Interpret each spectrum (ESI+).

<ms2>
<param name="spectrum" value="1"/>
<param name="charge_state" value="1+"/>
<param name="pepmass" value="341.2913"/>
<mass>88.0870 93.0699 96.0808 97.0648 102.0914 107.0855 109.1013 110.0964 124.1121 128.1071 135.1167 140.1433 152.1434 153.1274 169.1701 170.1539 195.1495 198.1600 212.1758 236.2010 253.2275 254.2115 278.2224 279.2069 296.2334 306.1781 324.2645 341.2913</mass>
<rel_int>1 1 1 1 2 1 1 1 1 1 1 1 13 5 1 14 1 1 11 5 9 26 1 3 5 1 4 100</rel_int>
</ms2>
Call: Main product ions: 254.2115 C15H28NO2+, 170.1539 C10H20NO+, 152.1434 C10H18N+. Best ion formula, uncertain: C18H37N4O2+. Observed at 6.4 min.

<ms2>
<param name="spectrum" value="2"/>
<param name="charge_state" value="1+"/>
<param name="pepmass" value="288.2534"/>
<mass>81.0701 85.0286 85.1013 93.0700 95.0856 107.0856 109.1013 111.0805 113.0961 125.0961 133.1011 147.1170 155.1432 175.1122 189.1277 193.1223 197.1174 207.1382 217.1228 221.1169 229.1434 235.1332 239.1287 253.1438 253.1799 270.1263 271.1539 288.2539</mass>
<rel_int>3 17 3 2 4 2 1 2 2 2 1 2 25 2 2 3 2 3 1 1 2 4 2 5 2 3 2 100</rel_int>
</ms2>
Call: Fragments: 155.1432 C10H19O+, 85.0286 C4H5O2+. Composition C16H34NO3+; not identified further. Observed at 6.4 min.

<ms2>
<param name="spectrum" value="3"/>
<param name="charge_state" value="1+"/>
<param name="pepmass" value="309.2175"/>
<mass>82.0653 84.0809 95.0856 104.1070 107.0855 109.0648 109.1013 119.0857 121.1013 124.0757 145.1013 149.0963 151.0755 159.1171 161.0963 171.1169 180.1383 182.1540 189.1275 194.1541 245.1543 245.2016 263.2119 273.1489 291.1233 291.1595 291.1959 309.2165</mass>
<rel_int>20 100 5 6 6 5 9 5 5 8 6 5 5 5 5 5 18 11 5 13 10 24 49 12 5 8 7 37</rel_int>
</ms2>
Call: C17H29N2O3+ fits the precursor and fragments; [M+H]+ of C17H28N2O3. Structure not assigned. Observed at 6.6 min.

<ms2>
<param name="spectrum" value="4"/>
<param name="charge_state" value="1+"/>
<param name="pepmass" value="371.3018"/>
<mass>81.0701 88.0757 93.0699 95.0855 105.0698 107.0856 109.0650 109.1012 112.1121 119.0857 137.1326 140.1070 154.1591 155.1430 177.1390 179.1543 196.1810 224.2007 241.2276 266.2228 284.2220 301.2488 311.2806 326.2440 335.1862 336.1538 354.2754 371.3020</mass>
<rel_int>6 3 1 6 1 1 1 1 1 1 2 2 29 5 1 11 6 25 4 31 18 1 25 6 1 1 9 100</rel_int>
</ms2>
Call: Composition C19H39N4O3+; not identified further. Observed at 6.7 min.

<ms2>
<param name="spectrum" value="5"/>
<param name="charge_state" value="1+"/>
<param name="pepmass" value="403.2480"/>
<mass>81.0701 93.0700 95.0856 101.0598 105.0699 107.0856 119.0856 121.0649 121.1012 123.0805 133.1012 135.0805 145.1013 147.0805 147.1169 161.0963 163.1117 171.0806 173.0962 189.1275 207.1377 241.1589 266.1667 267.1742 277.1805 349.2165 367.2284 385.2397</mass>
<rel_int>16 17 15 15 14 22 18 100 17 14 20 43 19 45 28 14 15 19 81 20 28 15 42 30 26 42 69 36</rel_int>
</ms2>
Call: Fragments: 173.0962 C12H13O+, 121.0649 C8H9O+. Likely formula C24H34O5 ([M+H]+, ion C24H35O5+). Observed at 6.7 min.

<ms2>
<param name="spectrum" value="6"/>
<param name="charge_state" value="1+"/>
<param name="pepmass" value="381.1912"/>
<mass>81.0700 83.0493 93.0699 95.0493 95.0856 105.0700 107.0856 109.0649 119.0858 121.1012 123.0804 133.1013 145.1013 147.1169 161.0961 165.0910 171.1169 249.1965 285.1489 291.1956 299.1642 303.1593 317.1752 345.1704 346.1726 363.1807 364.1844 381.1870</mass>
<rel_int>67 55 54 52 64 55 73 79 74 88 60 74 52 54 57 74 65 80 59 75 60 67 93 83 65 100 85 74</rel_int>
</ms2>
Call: No annotation. Observed at 6.8 min.

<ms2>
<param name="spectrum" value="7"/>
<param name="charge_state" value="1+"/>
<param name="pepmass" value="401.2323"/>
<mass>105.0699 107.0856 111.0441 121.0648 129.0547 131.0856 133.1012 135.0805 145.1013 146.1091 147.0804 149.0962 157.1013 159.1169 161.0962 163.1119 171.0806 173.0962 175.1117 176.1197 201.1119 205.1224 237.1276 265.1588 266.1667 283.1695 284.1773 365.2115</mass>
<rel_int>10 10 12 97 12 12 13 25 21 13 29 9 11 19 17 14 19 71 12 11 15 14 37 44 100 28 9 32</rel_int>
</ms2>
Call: Composition C24H33O5+; not identified further. Class: Steroids and steroid derivatives. Observed at 7.0 min.

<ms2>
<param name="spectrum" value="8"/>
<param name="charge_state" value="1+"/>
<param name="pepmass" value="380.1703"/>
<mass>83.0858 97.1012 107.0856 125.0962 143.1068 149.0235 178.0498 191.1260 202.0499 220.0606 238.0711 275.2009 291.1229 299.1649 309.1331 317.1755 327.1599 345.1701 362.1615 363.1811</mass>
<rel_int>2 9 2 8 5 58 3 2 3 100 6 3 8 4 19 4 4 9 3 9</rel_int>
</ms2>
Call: Composition C19H26NO7+; not identified further. Observed at 7.2 min.

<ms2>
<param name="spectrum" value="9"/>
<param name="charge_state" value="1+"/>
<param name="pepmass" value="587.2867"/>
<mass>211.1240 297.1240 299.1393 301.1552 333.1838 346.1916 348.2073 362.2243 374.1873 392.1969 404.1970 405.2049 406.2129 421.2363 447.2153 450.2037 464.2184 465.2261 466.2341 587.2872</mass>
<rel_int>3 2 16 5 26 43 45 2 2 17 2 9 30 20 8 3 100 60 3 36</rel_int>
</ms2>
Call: Likely formula C33H38N4O6 ([M+H]+, ion C33H39N4O6+). Observed at 7.3 min.
Structure candidates for C33H38N4O6 [M+H]+, most likely first: C=CC1=C(C)C(Cc2[nH]c(C=c3[nH]c(=CC4=NC(=O)C(C)C4=CC)c(C)c3CCC(=O)O)c(CCC(=O)O)c2C)NC1=O (0.22); not listed (0.78)

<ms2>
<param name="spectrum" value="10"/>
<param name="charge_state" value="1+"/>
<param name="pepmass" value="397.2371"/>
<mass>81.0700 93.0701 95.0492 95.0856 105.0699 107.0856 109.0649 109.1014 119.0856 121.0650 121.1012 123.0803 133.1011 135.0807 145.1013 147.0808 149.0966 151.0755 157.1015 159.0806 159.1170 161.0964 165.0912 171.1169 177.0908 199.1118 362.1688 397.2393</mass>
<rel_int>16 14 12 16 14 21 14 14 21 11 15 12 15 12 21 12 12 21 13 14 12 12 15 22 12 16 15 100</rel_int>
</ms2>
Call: Composition C25H33O4+; not identified further. Observed at 7.4 min.

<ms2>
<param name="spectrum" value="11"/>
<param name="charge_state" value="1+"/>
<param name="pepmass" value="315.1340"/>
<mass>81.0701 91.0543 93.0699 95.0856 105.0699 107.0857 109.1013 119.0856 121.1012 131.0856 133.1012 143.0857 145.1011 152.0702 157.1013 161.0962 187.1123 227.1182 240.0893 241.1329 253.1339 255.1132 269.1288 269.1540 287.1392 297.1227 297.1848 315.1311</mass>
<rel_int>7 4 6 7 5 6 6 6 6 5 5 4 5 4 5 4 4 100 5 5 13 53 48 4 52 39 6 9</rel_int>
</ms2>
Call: Likely formula C17H18N2O4 ([M+H]+, ion C17H19N2O4+). Observed at 7.5 min.
Structure candidates for C17H18N2O4 [M+H]+, most likely first: C=CC1=C(C)C(=O)NC1=Cc1[nH]c(C=O)c(CCC(=O)O)c1C (0.27); C=CC1=C(C)C(=Cc2[nH]c(C=O)c(CCC(=O)O)c2C)NC1=O (0.06); not listed (0.67)

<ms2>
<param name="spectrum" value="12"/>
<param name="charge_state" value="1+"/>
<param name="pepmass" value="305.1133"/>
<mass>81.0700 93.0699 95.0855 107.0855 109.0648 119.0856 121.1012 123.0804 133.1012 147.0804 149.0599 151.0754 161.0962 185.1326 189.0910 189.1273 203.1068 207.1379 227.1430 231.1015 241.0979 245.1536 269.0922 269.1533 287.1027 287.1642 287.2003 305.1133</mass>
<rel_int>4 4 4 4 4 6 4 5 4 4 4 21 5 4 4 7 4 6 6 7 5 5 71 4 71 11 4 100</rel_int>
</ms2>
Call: Best ion formula, uncertain: C15H17N2O5+. Observed at 7.6 min.

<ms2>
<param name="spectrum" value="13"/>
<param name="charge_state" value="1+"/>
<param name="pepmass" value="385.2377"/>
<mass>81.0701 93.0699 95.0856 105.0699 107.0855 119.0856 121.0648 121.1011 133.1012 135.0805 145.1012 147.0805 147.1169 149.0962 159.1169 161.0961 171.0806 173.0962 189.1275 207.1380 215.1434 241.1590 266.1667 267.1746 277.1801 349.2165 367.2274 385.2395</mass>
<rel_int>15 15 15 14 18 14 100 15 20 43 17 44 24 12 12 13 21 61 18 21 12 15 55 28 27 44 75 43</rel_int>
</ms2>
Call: Likely formula C24H32O4 ([M+H]+, ion C24H33O4+). Observed at 7.6 min.
Structure candidates for C24H32O4 [M+H]+, most likely first: CC(C=CC(=O)O)C1CCC2C3CCC4=CC(=O)C=CC4(C)C3CC(O)C12C (0.10); CC12C=CC(=O)C=C1CCC1C2CCC2(C)C1C1CCC1C2(O)CCC(=O)O (0.09); CC(=O)C1(C(C)C(=O)O)CCC2C3CCC4=CC(=O)C=CC4(C)C3CCC21C (0.03); not listed (0.78)

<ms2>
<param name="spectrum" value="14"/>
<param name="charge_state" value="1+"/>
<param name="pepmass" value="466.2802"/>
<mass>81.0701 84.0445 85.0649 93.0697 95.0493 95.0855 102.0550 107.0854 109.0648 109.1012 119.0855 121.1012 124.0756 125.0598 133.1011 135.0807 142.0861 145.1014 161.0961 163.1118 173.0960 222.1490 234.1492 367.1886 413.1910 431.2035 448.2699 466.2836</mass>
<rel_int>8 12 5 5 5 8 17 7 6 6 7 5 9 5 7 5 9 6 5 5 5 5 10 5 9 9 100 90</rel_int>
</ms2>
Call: No annotation. Observed at 7.7 min.

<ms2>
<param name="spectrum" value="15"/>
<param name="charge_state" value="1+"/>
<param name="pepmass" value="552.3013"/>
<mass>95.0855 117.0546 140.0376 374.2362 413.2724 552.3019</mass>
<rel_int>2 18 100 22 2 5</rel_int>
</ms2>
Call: No annotation. Observed at 7.8 min.

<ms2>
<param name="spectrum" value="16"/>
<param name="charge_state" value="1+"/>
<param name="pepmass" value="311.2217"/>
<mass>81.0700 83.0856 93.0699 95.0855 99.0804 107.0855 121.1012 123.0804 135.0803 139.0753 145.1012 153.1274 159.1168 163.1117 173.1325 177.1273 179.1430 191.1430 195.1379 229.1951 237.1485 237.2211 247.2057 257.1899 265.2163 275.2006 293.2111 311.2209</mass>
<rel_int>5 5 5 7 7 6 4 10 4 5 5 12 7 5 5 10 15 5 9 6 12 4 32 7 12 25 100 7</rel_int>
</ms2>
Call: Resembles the [M+H]+ spectrum of FA 18:2;O (m/z 297.2424); the precursor differs by +O -H2. 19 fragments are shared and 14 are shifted. That gives C18H30O4 ([M+H]+). Suggests CH2 oxidized to a carbonyl. The scaffold is a hypothesis. Observed at 8.1 min.

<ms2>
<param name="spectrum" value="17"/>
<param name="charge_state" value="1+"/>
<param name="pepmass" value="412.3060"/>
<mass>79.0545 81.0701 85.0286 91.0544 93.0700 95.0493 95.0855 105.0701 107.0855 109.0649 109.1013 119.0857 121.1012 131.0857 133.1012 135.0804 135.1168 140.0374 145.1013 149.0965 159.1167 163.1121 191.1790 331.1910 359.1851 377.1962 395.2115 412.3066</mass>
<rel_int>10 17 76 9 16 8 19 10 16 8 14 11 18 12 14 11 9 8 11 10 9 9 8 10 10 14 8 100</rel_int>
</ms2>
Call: Lipid: CAR 16:2;O (C23H41NO5, [M+H]+). Observed at 8.3 min.

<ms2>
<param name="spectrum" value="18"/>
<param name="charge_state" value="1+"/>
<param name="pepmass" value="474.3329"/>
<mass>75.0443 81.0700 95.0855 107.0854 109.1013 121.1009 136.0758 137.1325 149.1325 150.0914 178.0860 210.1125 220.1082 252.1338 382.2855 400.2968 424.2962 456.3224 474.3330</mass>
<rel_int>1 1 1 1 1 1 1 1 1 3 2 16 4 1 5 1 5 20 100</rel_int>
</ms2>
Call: Fragments: 456.3224 C27H42N3O3+, 424.2962 C26H38N3O2+, 210.1125 C11H16NO3+. Composition C27H44N3O4+; not identified further. Observed at 8.3 min.

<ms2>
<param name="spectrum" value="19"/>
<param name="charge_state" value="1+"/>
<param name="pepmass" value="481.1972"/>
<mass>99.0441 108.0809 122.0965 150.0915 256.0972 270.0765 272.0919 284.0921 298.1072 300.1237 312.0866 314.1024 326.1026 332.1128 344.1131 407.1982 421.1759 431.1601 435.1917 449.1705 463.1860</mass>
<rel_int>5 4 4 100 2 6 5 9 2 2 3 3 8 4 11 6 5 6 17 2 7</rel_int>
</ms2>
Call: Likely formula C26H28N2O7 ([M+H]+, ion C26H29N2O7+). Observed at 8.3 min.

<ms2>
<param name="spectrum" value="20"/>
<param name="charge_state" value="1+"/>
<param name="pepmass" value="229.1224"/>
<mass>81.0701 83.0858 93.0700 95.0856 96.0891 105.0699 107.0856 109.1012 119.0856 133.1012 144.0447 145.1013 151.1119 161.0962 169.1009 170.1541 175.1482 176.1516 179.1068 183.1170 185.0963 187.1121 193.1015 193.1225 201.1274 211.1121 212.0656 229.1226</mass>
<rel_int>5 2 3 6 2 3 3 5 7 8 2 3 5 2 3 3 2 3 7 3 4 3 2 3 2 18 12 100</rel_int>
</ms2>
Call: Fragments: 211.1121 C15H15O+, 133.1012 C10H13+. Composition C15H17O2+; not identified further. Observed at 8.3 min.

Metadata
Source given for the study: environmental samples
Acquired on: Q Exactive
Study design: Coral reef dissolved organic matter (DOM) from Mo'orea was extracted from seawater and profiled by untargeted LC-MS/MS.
Material: seawater DOM (PPL extract)
Method: Q Exactive LC-MS/MS, PPL extract
Setting: coral reef, Mo'orea
Data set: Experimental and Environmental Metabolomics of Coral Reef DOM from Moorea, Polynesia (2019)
